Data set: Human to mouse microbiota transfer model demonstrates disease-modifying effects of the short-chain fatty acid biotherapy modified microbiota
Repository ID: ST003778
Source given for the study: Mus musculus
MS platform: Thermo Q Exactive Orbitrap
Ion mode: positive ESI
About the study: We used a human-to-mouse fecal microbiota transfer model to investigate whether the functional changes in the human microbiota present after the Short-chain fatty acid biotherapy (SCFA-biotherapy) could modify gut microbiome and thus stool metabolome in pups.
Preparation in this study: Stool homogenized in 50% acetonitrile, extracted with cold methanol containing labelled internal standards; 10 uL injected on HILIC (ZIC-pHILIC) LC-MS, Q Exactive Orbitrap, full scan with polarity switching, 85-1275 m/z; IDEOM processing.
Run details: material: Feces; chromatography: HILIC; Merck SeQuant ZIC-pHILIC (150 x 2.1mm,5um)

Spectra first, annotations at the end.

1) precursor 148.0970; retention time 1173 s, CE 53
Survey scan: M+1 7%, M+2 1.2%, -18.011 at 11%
56.050|5% = C3H6N+ (C3H8O3 lost)
58.065|4% = C3H8N+ (C3H6O3 lost)
59.049|1% = C3H7O+ (C3H7NO2 lost)
60.045|3% = C2H6NO+ (C4H8O2 lost)
60.081|5% = C3H10N+ (C3H4O3 lost)
64.928|4%
65.039|9% = C5H5+ (CH9NO3 lost)
67.054|5% = C5H7+ (CH7NO3 lost)
68.050|12% = C4H6N+ (C2H8O3 lost)
69.034|1% = C4H5O+ (C2H9NO2 lost)
70.065|4% = C4H8N+ (C2H6O3 lost)
71.049|2% = C4H7O+ (C2H7NO2 lost)
72.081|2% = C4H10N+ (C2H4O3 lost)
73.065|2% = C4H9O+ (C2H5NO2 lost)
80.050|4% = C5H6N+ (CH8O3 lost)
82.065|7% = C5H8N+ (CH6O3 lost)
83.049|2% = C5H7O+ (CH7NO2 lost)
84.045|9% = C4H6NO+ (C2H8O2 lost)
84.081|13% = C5H10N+ (CH2O2 + H2O lost)
86.060|12% = C4H8NO+ (C2H6O2 lost)
88.039|5% = C3H6NO2+ (C3H8O lost)
94.065|11% = C6H8N+ (3 H2O lost)
95.049|2% = C6H7O+ (2 H2O + NH3 lost)
100.076|1% = C5H10NO+ (CH4O2 lost)
102.055|2% = C4H8NO2+ (C2H6O lost)
102.091|1% = C5H12NO+ (CH2O2 lost)
107.061|2%
108.069|3%
112.076|13% = C6H10NO+ (2 H2O lost)
121.029|5%
123.965|6%
125.071|3%
130.050|3%
130.087|21% = C6H12NO2+ (H2O lost)
131.090|2%
148.097|100% = C6H14NO3+ (precursor)
2) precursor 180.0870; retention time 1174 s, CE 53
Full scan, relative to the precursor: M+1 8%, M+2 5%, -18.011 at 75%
56.050|6% = C3H6N+
56.965|98%
58.065|6% = C3H8N+
60.045|9% = C2H6NO+
68.050|6% = C4H6N+
69.034|13% = C4H5O+
70.065|24% = C4H8N+
72.045|15% = C3H6NO+
72.081|15% = C4H10N+
80.050|10% = C5H6N+
84.044|14% = C4H6NO+ (C2H8O4 lost)
84.081|13% = C5H10N+ (CH4O5 lost)
85.029|9% = C4H5O2+ (C2H9NO3 lost)
88.076|19% = C4H10NO+ (C2H4O4 lost)
94.065|7%
96.045|50% = C5H6NO+ (CH8O4 lost)
97.029|15% = C5H5O2+ (CH9NO3 lost)
97.992|20%
98.060|7% = C5H8NO+ (CH6O4 lost)
109.076|6%
115.040|11% = C5H7O3+ (CH7NO2 lost)
116.002|20%
121.076|14%
126.055|7% = C6H8NO2+ (3 H2O lost)
127.040|9% = C6H7O3+ (2 H2O + NH3 lost)
133.076|7%
134.097|26%
135.092|7%
144.066|56% = C6H10NO3+ (2 H2O lost)
145.050|8% = C6H9O4+ (H2O + NH3 lost)
147.092|6%
149.108|9%
161.108|16%
162.077|100% = C6H12NO4+ (H2O lost)
163.080|7%
180.087|10% = C6H14NO5+ (precursor)
3) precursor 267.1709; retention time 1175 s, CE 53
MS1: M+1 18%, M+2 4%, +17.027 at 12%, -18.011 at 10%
56.050|4% = C3H6N+
65.039|3%
67.054|6% = C5H7+
70.065|11% = C4H8N+
72.081|4% = C4H10N+
80.050|2%
82.065|2%
84.081|100% = C5H10N+
85.084|7%
86.060|2%
86.097|2%
91.055|3%
94.065|2%
95.060|4%
104.107|4%
110.060|6% = C6H8NO+
111.044|2%
116.071|5% = C5H10NO2+
120.081|21% = C8H10N+
121.076|2%
130.087|28% = C6H12NO2+
137.108|13% = C8H13N2+
138.092|19% = C8H12NO+
140.071|4%
195.101|3%
221.165|11% = C13H21N2O+ (CH2O2 lost)
248.113|6%
267.171|28% = C14H23N2O3+ (precursor)
4) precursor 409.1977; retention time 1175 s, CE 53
53.039|3%
67.054|2%
70.065|5% = C4H8N+
77.039|2%
79.054|19% = C6H7+
80.050|2%
81.034|2%
84.081|20% = C5H10N+
91.054|2%
95.049|11% = C6H7O+
95.061|3%
103.054|15% = C8H7+
105.045|3%
105.070|80% = C8H9+
106.073|6%
130.087|4% = C6H12NO2+
137.107|2%
214.095|2%
229.134|2%
264.171|5%
319.166|12% = C17H23N2O4+ (C3H6O3 lost)
320.167|3%
409.197|100% = C20H29N2O7+ (precursor)
5) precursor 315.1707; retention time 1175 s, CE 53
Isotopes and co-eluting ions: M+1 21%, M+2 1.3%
56.050|4% = C3H6N+
67.054|6% = C5H7+
70.065|3%
84.081|100% = C5H10N+
85.084|7%
86.097|3%
91.054|5% = C7H7+
115.054|2%
130.087|22% = C6H12NO2+
156.081|8% = C11H10N+
167.073|3%
186.092|52% = C12H12NO+
187.096|10%
270.149|12% = C17H20NO2+ (CH3NO lost)
271.153|3%
315.171|77% = C18H23N2O3+ (precursor)
6) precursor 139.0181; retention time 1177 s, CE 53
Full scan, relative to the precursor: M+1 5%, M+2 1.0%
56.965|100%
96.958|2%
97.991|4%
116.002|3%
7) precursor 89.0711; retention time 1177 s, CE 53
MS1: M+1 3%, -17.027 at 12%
55.055|2%
60.045|14% = C2H6NO+ (CH3N lost)
70.065|14%
71.060|2%
72.045|100% = C3H6NO+ (NH3 lost)
72.081|41%
73.048|4%
89.071|14% = C3H9N2O+ (precursor)
8) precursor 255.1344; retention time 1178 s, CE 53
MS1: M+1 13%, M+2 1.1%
56.050|3%
67.054|6% = C5H7+
70.065|5% = C4H8N+
80.050|2%
82.065|3%
84.081|100% = C5H10N+
85.084|6%
123.092|3%
126.055|48% = C6H8NO2+
127.059|4%
130.087|26% = C6H12NO2+
131.090|2%
210.113|7% = C11H16NO3+ (CH3NO lost)
255.134|77% = C12H19N2O4+ (precursor)
9) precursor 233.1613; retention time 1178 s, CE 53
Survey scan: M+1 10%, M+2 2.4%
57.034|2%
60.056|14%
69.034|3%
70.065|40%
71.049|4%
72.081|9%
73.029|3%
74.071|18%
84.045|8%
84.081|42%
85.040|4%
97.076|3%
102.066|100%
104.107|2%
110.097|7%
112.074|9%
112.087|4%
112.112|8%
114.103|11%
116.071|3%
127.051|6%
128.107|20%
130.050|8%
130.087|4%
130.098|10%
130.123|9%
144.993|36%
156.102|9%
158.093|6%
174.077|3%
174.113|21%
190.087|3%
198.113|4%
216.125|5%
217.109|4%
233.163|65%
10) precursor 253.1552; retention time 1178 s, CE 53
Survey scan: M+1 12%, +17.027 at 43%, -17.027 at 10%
56.050|4%
67.054|5% = C5H7+
70.065|4% = C4H8N+
80.050|3%
82.065|2%
84.081|100% = C5H10N+
85.084|6%
107.061|3%
108.069|2%
121.076|4%
123.092|11% = C7H11N2+
130.087|39% = C6H12NO2+
131.090|4%
133.076|4% = C8H9N2+
135.092|3%
147.092|3%
163.123|13% = C10H15N2+ (C3H6O3 lost)
195.113|2%
207.150|4% = C12H19N2O+ (CH2O2 lost)
253.154|49% = C13H21N2O3+ (precursor)
11) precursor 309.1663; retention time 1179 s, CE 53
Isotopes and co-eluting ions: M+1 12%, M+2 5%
56.050|4%
67.054|6%
70.065|5%
80.050|2% = C5H6N+
81.034|8% = C5H5O+
82.065|8% = C5H8N+
84.081|100% = C5H10N+
85.029|2% = C4H5O2+
85.084|6%
96.045|5% = C5H6NO+
110.060|7% = C6H8NO+
111.044|2% = C6H7O2+
128.071|34% = C6H10NO2+
129.075|3%
130.087|27% = C6H12NO2+
144.066|2% = C6H10NO3+
147.113|4% = C6H15N2O2+
179.118|2%
180.102|6% = C10H14NO2+
225.124|35% = C11H17N2O3+ (CH8O4 lost)
226.127|4%
255.134|3% = C12H19N2O4+ (3 H2O lost)
273.145|28% = C12H21N2O5+ (2 H2O lost)
274.149|4%
291.155|18% = C12H23N2O6+ (H2O lost)
292.161|3%
309.167|45% = C12H25N2O7+ (precursor)
12) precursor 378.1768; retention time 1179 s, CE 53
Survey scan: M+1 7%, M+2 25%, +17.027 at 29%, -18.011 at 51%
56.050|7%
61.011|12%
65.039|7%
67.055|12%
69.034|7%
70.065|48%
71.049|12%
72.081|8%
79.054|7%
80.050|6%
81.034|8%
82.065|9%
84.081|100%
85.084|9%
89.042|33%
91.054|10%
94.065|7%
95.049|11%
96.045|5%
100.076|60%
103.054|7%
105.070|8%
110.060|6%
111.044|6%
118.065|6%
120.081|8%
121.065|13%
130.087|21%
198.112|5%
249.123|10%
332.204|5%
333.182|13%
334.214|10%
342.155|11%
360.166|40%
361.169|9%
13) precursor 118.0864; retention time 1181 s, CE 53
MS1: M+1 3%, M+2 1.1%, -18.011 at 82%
55.018|1%
55.055|11% = C4H7+ (CH5NO2 lost)
56.050|7% = C3H6N+ (C2H6O2 lost)
56.965|1%
58.065|22% = C3H8N+ (C2H4O2 lost)
59.049|4% = C3H7O+ (C2H5NO lost)
59.069|1%
59.073|7%
60.045|1%
60.076|1%
60.081|3% = C3H10N+ (C2H2O2 lost)
62.060|2%
67.042|2%
71.050|1%
71.069|2%
72.045|8% = C3H6NO+ (C2H6O lost)
72.081|39% = C4H10N+ (CH2O2 lost)
73.028|1%
73.084|2%
74.024|1%
80.050|3%
82.065|16% = C5H8N+ (2 H2O lost)
83.049|2% = C5H7O+ (H2O + NH3 lost)
88.121|1%
90.063|1%
91.054|4%
99.056|1%
100.040|9%
100.076|23% = C5H10NO+ (H2O lost)
100.112|1%
101.024|2%
101.043|1%
101.060|8% = C5H9O2+ (NH3 lost)
102.055|2% = C4H8NO2+ (CH4 lost)
115.055|1%
118.086|100% = C5H12NO2+ (precursor)
14) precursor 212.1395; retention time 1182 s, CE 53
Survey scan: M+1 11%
58.065|3%
70.065|29% = C4H8N+
72.081|2%
90.091|3%
98.060|9% = C5H8NO+
123.011|2%
125.071|7% = C6H9N2O+ (C4H9NO lost)
167.118|8% = C9H15N2O+ (CH3NO lost)
195.113|100% = C10H15N2O2+ (NH3 lost)
196.117|12%
212.140|19% = C10H18N3O2+ (precursor)
15) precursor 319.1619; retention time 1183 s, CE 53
56.050|5% = C3H6N+
67.054|7% = C5H7+
68.050|12% = C4H6N+
69.033|4% = C4H5O+
70.065|94% = C4H8N+
72.081|4% = C4H10N+
80.050|12% = C5H6N+
81.034|5% = C5H5O+
82.065|6% = C5H8N+
84.081|83% = C5H10N+
91.054|4% = C7H7+
95.049|4% = C6H7O+
96.044|4%
98.060|18% = C5H8NO+
103.054|4% = C8H7+
115.087|10% = C5H11N2O+
116.071|24% = C5H10NO2+
118.065|4%
121.065|19% = C8H9O+
130.087|22% = C6H12NO2+
133.097|5% = C5H13N2O2+
159.076|5% = C6H11N2O3+
171.076|7% = C7H11N2O3+
173.107|4% = C11H13N2+
177.103|6% = C10H13N2O+
189.103|8% = C11H13N2O+
190.086|5%
191.082|6% = C10H11N2O2+
191.118|16% = C11H15N2O+
195.113|13% = C10H15N2O2+
240.135|5% = C11H18N3O3+ (CH5NO3 lost)
258.146|8% = C11H20N3O4+ (CH3NO2 lost)
273.160|7%
275.175|9%
276.154|4%
319.161|100% = C12H23N4O6+ (precursor)
16) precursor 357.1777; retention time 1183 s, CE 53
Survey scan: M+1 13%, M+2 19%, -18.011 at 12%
56.050|4% = C3H6N+
67.055|4% = C5H7+
68.050|6% = C4H6N+
70.065|17% = C4H8N+
80.050|4% = C5H6N+
82.065|4% = C5H8N+
84.081|58% = C5H10N+
85.084|3%
91.054|4% = C7H7+
94.065|4% = C6H8N+
95.061|7% = C5H7N2+
96.068|3%
97.076|4% = C5H9N2+
109.076|13% = C6H9N2+
121.076|6% = C7H9N2+
130.087|12% = C6H12NO2+
135.092|4% = C8H11N2+
147.092|4% = C9H11N2+
151.087|5% = C8H11N2O+
161.096|4% = C11H13O+
184.076|4% = C12H10NO+
195.114|5% = C10H15N2O2+
197.141|6%
212.115|4%
225.123|9% = C11H17N2O3+
228.103|13% = C14H14NO2+
241.130|4% = C10H17N4O3+
249.185|7%
286.141|7% = C12H20N3O5+ (C3H5NO lost)
296.161|5% = C14H22N3O4+ (CH3NO2 lost)
311.198|7%
312.159|3%
313.189|13%
338.211|3%
340.148|3%
357.177|100% = C15H25N4O6+ (precursor)
17) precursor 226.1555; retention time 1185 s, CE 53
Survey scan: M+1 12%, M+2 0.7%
67.054|4%
70.065|59% = C4H8N+
71.069|3%
84.081|18% = C5H10N+
100.112|27% = C6H14N+
108.068|9%
109.076|3%
125.071|25% = C6H9N2O+
137.108|20% = C8H13N2+ (C3H7NO2 lost)
153.066|4% = C7H9N2O2+ (C4H11N lost)
154.074|5%
181.134|5% = C10H17N2O+ (CH3NO lost)
209.129|100% = C11H17N2O2+ (NH3 lost)
209.165|6%
210.133|15%
226.156|84% = C11H20N3O2+ (precursor)
18) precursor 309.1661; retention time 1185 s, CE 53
56.050|5%
67.054|5%
69.034|2%
70.065|5%
80.050|3% = C5H6N+
81.034|8% = C5H5O+
82.065|8% = C5H8N+
84.081|100% = C5H10N+
85.029|2% = C4H5O2+
85.084|5%
96.045|5% = C5H6NO+
110.060|6% = C6H8NO+
128.071|34% = C6H10NO2+
130.087|25% = C6H12NO2+
147.113|4% = C6H15N2O2+
180.102|5% = C10H14NO2+
225.124|36% = C11H17N2O3+ (CH8O4 lost)
226.127|5%
255.135|3% = C12H19N2O4+ (3 H2O lost)
273.145|28% = C12H21N2O5+ (2 H2O lost)
274.149|4%
291.156|20% = C12H23N2O6+ (H2O lost)
292.159|3%
309.166|50% = C12H25N2O7+ (precursor)

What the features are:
1 (148.0970): Composition C6H14NO3+; not identified further.
2 (180.0870): Likely formula C6H13NO5 ([M+H]+, ion C6H14NO5+).
Structure candidates for C6H13NO5 [M+H]+, most likely first: Glucosamine, NC1C(O)OC(CO)C(O)C1O 7% | 3-amino-3-deoxy-glucopyranose, NC1C(O)C(O)OC(CO)C1O 7% | 6-iminohexane-1,2,3,4,5-pentol, N=CC(O)C(O)C(O)C(O)CO 7% | 2-amino-3,4,5,6-tetrahydroxyhexanal, NC(C=O)C(O)C(O)C(O)CO 5% | none of these 74%
3 (267.1709): Composition C14H23N2O3+; not identified further. Likely class: Carboxylic acids and derivatives.
4 (409.1977): Ion C20H29N2O7+; neutral C20H28N2O7, RDBE 8; structure open.
5 (315.1707): Composition C18H23N2O3+; not identified further.
6 (139.0181): Not annotated.
7 (89.0711): Likely formula C3H8N2O ([M+H]+, ion C3H9N2O+).
Structure candidates for C3H8N2O [M+H]+, most likely first: beta-alaninamide, NCCC(N)=O 29% | 1,1-Dimethylurea, CN(C)C(N)=O 8% | none of these 63%
8 (255.1344): Likely formula C12H18N2O4 ([M+H]+, ion C12H19N2O4+). Likely class: Carboxylic acids and derivatives.
Structure candidates, most likely first: NC(CCCC[n+]1cc(O)cc(CO)c1)C(=O)O as [M]+ 12% | Pyridosine, Cc1cc(=O)c(O)cn1CCCCC(N)C(=O)O as [M+H]+ 10% | Cc1c(O)c(=O)ccn1CCCCC(N)C(=O)O as [M+H]+ 4% | none of these 74%
9 (233.1613): No annotation.
10 (253.1552): Likely formula C13H20N2O3 ([M+H]+, ion C13H21N2O3+). Likely class: Carboxylic acids and derivatives.
11 (309.1663): Level 2: fructosyl-lysine | C12H24N2O7 | [M+H]+ | NC(CCCCNCC(=O)C(O)C(O)C(O)CO)C(=O)O. (Organic acids and derivatives / Carboxylic acids and derivatives)
12 (378.1768): No annotation.
13 (118.0864): Composition C5H12NO2+; not identified further.
14 (212.1395): Composition C10H18N3O2+; not identified further. Likely class: Carboxylic acids and derivatives.
Structure candidates, most likely first: O=C1C2CCCN2C(=O)C2CCCN12 as [M+NH4]+ 17% | NCCCC1NC(=O)C2CCCN2C1=O as [M+H]+ 4% | none of these 79%
15 (319.1619): Ion C12H23N4O6+; neutral C12H22N4O6, RDBE 4; structure open.
16 (357.1777): Best ion formula, uncertain: C15H25N4O6+.
17 (226.1555): Likely formula C11H19N3O2 ([M+H]+, ion C11H20N3O2+). Likely class: Carboxylic acids and derivatives.
Structure candidates for C11H19N3O2 [M+H]+, most likely first: NCCCCC1NC(=O)C2CCCN2C1=O 30% | none of these 70%
18 (309.1661): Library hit: fructosyl-lysine; C12H24N2O7; [M+H]+; NC(CCCCNCC(=O)C(O)C(O)C(O)CO)C(=O)O. Class: Organic acids and derivatives / Carboxylic acids and derivatives.
